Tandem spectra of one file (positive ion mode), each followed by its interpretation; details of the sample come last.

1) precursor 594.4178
81.0702 125 C6H9+
83.0858 25
85.1014 88 C6H13+
95.0857 193 C7H11+
97.1014 50 C7H13+
109.1014 63 C8H13+
111.1169 21
123.1164 25
137.1323 26
155.1434 133 C10H19O+
183.0655 22
268.2638 56 C17H34NO+
284.1497 83 C14H22NO5+
326.1620 21
340.2131 172
400.2346 48
453.3949 999 C28H53O4+
512.3569 107
534.3415 338
Result: Ion formula C30H61NO8P+; adduct and structure open. Likely class: Glycerophospholipids. Estimated probability 1.00. Retention 5.5 min.

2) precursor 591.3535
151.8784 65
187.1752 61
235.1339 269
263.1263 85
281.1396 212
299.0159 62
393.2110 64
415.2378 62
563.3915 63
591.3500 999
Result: No annotation. Retention 5.7 min.

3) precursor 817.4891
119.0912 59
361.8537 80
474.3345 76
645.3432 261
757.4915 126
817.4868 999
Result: No annotation. Retention 5.8 min.

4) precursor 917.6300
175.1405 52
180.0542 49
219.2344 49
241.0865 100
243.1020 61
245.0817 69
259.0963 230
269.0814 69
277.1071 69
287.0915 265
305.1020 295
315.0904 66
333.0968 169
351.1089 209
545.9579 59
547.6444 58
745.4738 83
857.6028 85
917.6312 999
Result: No annotation. Retention 6.4 min.

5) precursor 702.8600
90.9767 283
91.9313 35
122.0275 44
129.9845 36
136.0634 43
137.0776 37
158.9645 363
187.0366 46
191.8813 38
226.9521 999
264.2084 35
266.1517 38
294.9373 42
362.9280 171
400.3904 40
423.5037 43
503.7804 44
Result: Unknown. Retention 6.4 min.

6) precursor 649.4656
121.0648 31 C8H9O+
123.0805 11
139.0752 38 C8H11O2+
149.0600 62 C9H9O2+
167.0703 46 C9H11O3+
177.0552 47 C10H9O3+
185.0809 19 C9H13O4+
190.1225 8
195.0656 78 C10H11O4+
213.0762 310 C10H13O5+
286.1440 20
304.1550 7
305.1741 33
365.1936 32 C18H30NaO6+
378.2292 7
407.2156 8
425.2152 27 C20H34NaO8+
477.3193 92 C26H46NaO6+
537.3395 106 C28H50NaO8+
589.4453 107 C34H62NaO6+ loss of C2H4O2
649.4658 999 C36H66NaO8+ (precursor)
Result: C36H66NaO8+; most likely C36H66O8 as [M+Na]+. No structure assigned. Likely class: Carboxylic acids and derivatives. Estimated probability 0.93. Retention 6.5 min.

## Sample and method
Source: Bacillus subtilis
Instrument: Q Exactive
Preparation in this study: Cultures in LB at 30 C for 18 h; cells quenched in cold methanol, sonicated, dried, resuspended in 50% methanol with 1% formic acid; C18 Kinetex column, Q-Exactive positive DDA, resolution 17,500.
Sample metadata: material: whole cells; genotype: srfAA knockout; medium: LB; strain: NCBI 3610
Title: Bacilus subtilis fungus interaction II
